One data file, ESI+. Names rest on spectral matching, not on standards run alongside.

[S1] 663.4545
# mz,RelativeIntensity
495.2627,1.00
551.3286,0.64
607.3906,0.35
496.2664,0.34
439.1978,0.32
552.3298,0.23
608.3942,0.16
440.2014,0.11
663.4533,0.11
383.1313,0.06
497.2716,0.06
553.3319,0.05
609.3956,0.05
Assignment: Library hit: Tris(2,4-di-tert-butylphenyl)phosphate; C42H63O4P; [M+H]+; CC(C)(C)c1ccc(OP(=O)(Oc2ccc(C(C)(C)C)cc2C(C)(C)C)Oc2ccc(C(C)(C)C)cc2C(C)(C)C)c(C(C)(C)C)c1. Elutes at 8.0 min.

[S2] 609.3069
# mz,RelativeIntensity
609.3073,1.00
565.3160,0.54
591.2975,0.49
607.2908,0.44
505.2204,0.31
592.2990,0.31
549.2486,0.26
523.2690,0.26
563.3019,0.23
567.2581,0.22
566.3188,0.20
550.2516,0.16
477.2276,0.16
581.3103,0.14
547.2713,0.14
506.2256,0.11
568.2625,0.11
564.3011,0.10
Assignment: Best formula C35H44O9 as [M+H]+; not identified further. Elutes at 5.6 min.

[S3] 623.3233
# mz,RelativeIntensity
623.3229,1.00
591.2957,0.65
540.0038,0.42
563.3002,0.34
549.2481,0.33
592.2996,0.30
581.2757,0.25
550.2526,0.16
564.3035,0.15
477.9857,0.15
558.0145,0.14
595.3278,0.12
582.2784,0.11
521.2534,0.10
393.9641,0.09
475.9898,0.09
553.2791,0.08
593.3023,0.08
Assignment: Likely formula C37H42N4O5 ([M+H]+, ion C37H43N4O5+). Elutes at 6.3 min.

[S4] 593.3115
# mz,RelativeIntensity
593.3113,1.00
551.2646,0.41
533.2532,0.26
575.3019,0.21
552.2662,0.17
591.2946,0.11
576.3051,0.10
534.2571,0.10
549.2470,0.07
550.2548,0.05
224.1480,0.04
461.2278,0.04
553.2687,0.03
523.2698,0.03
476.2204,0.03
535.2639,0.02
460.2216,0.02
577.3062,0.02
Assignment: Precursor ion composition C35H45O8+; no structure assigned. Elutes at 5.6 min.

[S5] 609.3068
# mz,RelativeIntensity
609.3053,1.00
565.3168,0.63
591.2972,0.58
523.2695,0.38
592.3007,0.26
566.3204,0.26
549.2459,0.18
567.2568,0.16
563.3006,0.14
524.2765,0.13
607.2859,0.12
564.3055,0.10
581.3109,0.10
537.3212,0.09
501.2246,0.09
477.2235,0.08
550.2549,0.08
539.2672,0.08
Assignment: Level 4: C29H37FN10O4 | [M+H]+. Elutes at 5.5 min.

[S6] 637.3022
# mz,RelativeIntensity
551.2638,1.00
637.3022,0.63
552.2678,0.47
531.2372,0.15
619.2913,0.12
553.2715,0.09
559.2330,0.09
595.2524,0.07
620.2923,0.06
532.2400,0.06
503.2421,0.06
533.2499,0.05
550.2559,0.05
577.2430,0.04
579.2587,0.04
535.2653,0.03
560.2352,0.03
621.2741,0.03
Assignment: Best formula C36H43F2N2O4P as [M+H]+; not identified further. Elutes at 5.2 min.

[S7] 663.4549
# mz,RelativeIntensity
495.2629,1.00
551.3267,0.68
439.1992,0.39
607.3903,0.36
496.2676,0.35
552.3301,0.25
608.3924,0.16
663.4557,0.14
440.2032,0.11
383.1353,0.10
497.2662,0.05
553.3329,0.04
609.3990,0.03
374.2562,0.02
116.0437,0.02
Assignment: [M+H]+ of Tris(2,4-di-tert-butylphenyl)phosphate (C42H63O4P); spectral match. CC(C)(C)c1ccc(OP(=O)(Oc2ccc(C(C)(C)C)cc2C(C)(C)C)Oc2ccc(C(C)(C)C)cc2C(C)(C)C)c(C(C)(C)C)c1. (Organic acids and derivatives / Organic phosphoric acids and derivatives). Elutes at 8.1 min.

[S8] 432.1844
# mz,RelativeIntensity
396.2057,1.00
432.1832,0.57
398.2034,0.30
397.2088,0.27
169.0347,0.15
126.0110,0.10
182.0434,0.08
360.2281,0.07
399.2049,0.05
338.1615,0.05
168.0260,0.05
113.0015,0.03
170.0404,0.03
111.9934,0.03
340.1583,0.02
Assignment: No annotation. Elutes at 5.4 min.

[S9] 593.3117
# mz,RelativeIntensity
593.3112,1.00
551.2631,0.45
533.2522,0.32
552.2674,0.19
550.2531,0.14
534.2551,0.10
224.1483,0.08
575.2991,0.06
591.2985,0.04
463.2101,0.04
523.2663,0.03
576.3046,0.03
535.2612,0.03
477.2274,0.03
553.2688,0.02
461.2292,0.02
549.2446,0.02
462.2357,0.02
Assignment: Formula only (level 4): C37H38F2N4O, [M+H]+. Elutes at 5.5 min.

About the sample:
Organism: Moorena bouillonii
Instrument: impact HD
Study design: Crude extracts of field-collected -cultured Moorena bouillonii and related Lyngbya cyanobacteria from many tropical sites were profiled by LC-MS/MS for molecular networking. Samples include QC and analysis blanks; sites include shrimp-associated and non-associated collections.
Latitude and longitude as deposited: 10.57 N, 72.63 E
Extract: dichloromethane-methanol (2:1)
Shrimp association: shrimp
Material: cyanobacterial biomass
Setting: Lakshadweep Islands
Project: Moorena bouillonii extracts
Tags: Cyanobacterium, Moorena bouillonii
